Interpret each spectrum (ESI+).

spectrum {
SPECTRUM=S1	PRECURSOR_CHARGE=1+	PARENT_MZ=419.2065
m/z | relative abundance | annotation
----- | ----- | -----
154.0620 | 16 | C8H10O3+•
163.0754 | 16 | C10H11O2+
165.0910 | 21 | C10H13O2+
167.0702 | 97 | C9H11O3+
169.0859 | 22 | C9H13O3+
173.0955 | 33 | C12H13O+
181.0492 | 24 | C9H9O4+
181.0858 | 100 | C10H13O3+
183.0647 | 12 | C9H11O4+
193.0859 | 89 | C11H13O3+
194.0930 | 21 | C11H14O3+•
195.0658 | 24 | C10H11O4+
195.1009 | 42 | C11H15O3+
197.0807 | 13 | C10H13O4+
201.0918 | 37 | C13H13O2+
209.1172 | 24 | C12H17O3+
216.1140 | 49 | C14H16O2+•
232.1087 | 16 | C14H16O3+•
233.1169 | 13 | C14H17O3+
247.1326 | 30 | C15H19O3+
251.1276 | 13 | C14H19O4+
265.1433 | 16 | C15H21O4+
}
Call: Ion C23H31O7+, likely [M+H]+ of C23H30O7; structure open. Likely class: Furanoid lignans. Confidence 0.97. Eluted at 6.1 min.
Chance of each structure for C23H30O7 [M+H]+: COc1cc(C2OC(c3cc(OC)c(OC)c(OC)c3)C(C)C2C)cc(OC)c1O (0.43) | COc1cc(C2OC(c3cc(OC)c(OC)c(OC)c3)C(C)C2C)cc(O)c1OC (0.13) | none of these (0.44)

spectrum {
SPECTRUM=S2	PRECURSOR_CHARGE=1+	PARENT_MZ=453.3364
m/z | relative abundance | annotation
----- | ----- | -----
107.0854 | 25 | C8H11+
109.1001 | 17 | C8H13+
119.0857 | 28 | C9H11+
121.1010 | 29 | C9H13+
133.1016 | 34 | C10H13+
135.1171 | 17 | C10H15+
145.1006 | 27 | C11H13+
147.1169 | 18 | C11H15+
159.1165 | 35 | C12H15+
161.1322 | 22 | C12H17+
173.1317 | 26 | C13H17+
175.1483 | 24 | C13H19+
187.1484 | 36 | C14H19+
189.1639 | 68 | C14H21+
193.0861 | 34 | C11H13O3+
201.1629 | 100 | C15H21+
202.1667 | 17 | 
213.1636 | 32 | C16H21+
215.1796 | 40 | C16H23+
219.1739 | 56 | C15H23O+
407.3291 | 43 | C29H43O+
408.3336 | 18 | 
}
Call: Ion formula C30H45O3+; adduct and structure open. Likely class: Prenol lipids. Confidence 1.00. Eluted at 6.1 min.

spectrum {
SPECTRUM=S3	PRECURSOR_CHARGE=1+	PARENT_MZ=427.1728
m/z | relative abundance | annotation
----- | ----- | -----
133.0645 | 3 | 
137.0589 | 3 | 
145.1014 | 3 | 
158.0723 | 3 | 
165.0901 | 3 | 
173.0958 | 8 | C12H13O+
176.0441 | 5 | 
192.0781 | 5 | 
193.0857 | 19 | C11H13O3+
194.0897 | 6 | 
195.0910 | 4 | 
201.0518 | 9 | C10H10NaO3+
201.0925 | 5 | 
203.0663 | 3 | 
216.0754 | 100 | C11H13NaO3+•
217.0795 | 14 | 
221.1167 | 6 | C13H17O3+
233.0766 | 3 | 
233.1158 | 5 | 
234.0835 | 4 | 
234.1249 | 3 | 
427.1728 | 40 | C22H28NaO7+ (precursor)
}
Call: Ion C22H28NaO7+, likely [M+Na]+ of C22H28O7; structure open. Confidence 0.98. Eluted at 6.1 min.

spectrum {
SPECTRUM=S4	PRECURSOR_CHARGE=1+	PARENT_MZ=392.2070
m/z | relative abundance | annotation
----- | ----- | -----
103.0542 | 2 | C8H7+
105.0697 | 4 | C8H9+
118.0411 | 6 | 
124.0519 | 4 | 
131.0496 | 1 | C9H7O+
133.0648 | 15 | C9H9O+
134.0697 | 3 | 
135.0798 | 4 | C9H11O+
137.0591 | 4 | 
147.0444 | 2 | C9H7O2+
150.0673 | 8 | 
151.0737 | 4 | 
154.0622 | 1 | 
161.0599 | 4 | C10H9O2+
163.0748 | 4 | C10H11O2+
164.0823 | 3 | 
165.0909 | 21 | C10H13O2+
166.0943 | 2 | 
181.0854 | 2 | C10H13O3+ (piece *C(C)C(O)c1ccc(O)c(OC)c1)
193.0857 | 100 | C11H13O3+ (piece *Oc1c(OC)cc(CC=C)cc1OC)
194.0889 | 11 | 
195.0984 | 2 | 
}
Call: Neutral formula C21H26O6 ([M+NH4]+); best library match 4-[2-(2,6-dimethoxy-4-prop-2-enylphenoxy)-1-hydroxypropyl]-2-methoxyphenol, SMILES C=CCc1cc(OC)c(OC(C)C(O)c2ccc(O)c(OC)c2)c(OC)c1. (Lignans, neolignans and related compounds). Eluted at 6.2 min.

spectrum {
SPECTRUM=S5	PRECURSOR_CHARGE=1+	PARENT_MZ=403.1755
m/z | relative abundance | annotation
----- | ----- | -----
105.0703 | 9 | C8H9+
118.0407 | 9 | 
124.0506 | 7 | 
133.0642 | 24 | C9H9O+
137.0591 | 21 | 
150.0667 | 17 | C9H10O2+•
151.0381 | 6 | C8H7O3+
151.0758 | 12 | C9H11O2+
154.0621 | 16 | C8H10O3+•
165.0909 | 38 | C10H13O2+
169.0862 | 7 | C9H13O3+
179.0694 | 7 | C10H11O3+
181.0524 | 7 | 
181.0856 | 53 | C10H13O3+
193.0860 | 100 | C11H13O3+
194.0901 | 17 | 
195.0990 | 11 | 
203.1060 | 11 | C13H15O2+
209.0795 | 12 | 
209.1165 | 7 | C12H17O3+
210.0882 | 23 | C11H14O4+•
221.1163 | 10 | C13H17O3+
}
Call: Ion formula C22H27O7+; adduct and structure open. Confidence 1.00. Eluted at 6.2 min.

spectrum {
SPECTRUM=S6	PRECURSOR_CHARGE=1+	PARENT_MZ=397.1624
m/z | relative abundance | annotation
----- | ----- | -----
133.0653 | 2 | 
165.0907 | 2 | 
176.0430 | 2 | 
193.0856 | 4 | 
194.0896 | 2 | 
195.0908 | 2 | 
201.0516 | 11 | C10H10NaO3+
202.0564 | 1 | 
203.0664 | 1 | 
213.0870 | 1 | 
216.0754 | 100 | C11H13NaO3+•
217.0795 | 12 | 
218.0833 | 1 | 
234.0849 | 3 | 
254.0460 | 2 | 
272.0563 | 3 | 
397.1626 | 33 | C21H26NaO6+ (precursor)
}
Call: 4-[2-(2,6-dimethoxy-4-prop-2-enylphenoxy)-1-hydroxypropyl]-2-methoxyphenol, C21H26O6, [M+Na]+, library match (level 2). SMILES C=CCc1cc(OC)c(OC(C)C(O)c2ccc(O)c(OC)c2)c(OC)c1 Regioisomers cannot be ruled out by MS2. Compound class: Lignans, neolignans and related compounds. Eluted at 6.2 min.

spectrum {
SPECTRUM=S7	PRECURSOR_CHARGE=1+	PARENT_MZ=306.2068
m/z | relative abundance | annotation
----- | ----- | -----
91.0526 | 4 | 
117.0721 | 3 | 
121.0668 | 4 | 
122.0340 | 5 | 
123.1186 | 3 | 
133.1035 | 4 | 
137.0598 | 100 | 
138.0622 | 7 | 
145.0992 | 3 | 
146.0715 | 12 | 
147.0744 | 4 | 
147.1193 | 3 | 
151.0752 | 55 | C9H11O2+
152.0794 | 3 | 
157.1028 | 3 | 
176.0835 | 4 | 
177.0899 | 24 | C11H13O2+
178.0949 | 3 | 
189.1635 | 6 | C14H21+
191.1028 | 4 | 
256.2656 | 5 | 
304.2868 | 3 | 
}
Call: Ion formula C18H28NO3+; adduct and structure open. Likely class: Phenols. Confidence 1.00. Eluted at 6.1 min.

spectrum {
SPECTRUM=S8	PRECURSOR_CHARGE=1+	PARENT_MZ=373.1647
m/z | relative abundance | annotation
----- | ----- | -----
105.0697 | 8 | C8H9+
118.0415 | 13 | C8H6O+•
119.0489 | 6 | C8H7O+
124.0517 | 8 | 
133.0647 | 27 | C9H9O+
134.0701 | 5 | 
135.0800 | 6 | C9H11O+
137.0593 | 4 | 
147.0435 | 9 | 
149.0594 | 3 | C9H9O2+
150.0673 | 14 | C9H10O2+•
151.0400 | 6 | 
151.0753 | 38 | C9H11O2+
152.0780 | 4 | 
161.0596 | 7 | C10H9O2+
163.0756 | 4 | C10H11O2+
165.0909 | 32 | C10H13O2+
166.0946 | 3 | 
179.0696 | 5 | C10H11O3+
180.0775 | 9 | 
193.0857 | 100 | C11H13O3+
194.0908 | 18 | 
}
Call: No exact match. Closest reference: 2-(4-Allyl-2,6-dimethoxyphenoxy)-1-(3,4,5-trimethoxyphenyl)-1-propanol, C=CCc1cc(OC)c(OC(C)C(O)c2cc(OC)c(OC)c(OC)c2)c(OC)c1 ([M+H-H2O]+ 401.1959), shifted by -28.0313 (-C2H4). Ion formula C21H25O6+. The scaffold is a hypothesis. Eluted at 6.2 min.

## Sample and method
Source given for the study: food metagenome
Instrument: maXis
Sample metadata: material: food; method: C18 reverse phase, positive ESI, maXis Impact HD; extract: ethanol-water
Study: GFOP - Food - Plate1-26;28
Accession: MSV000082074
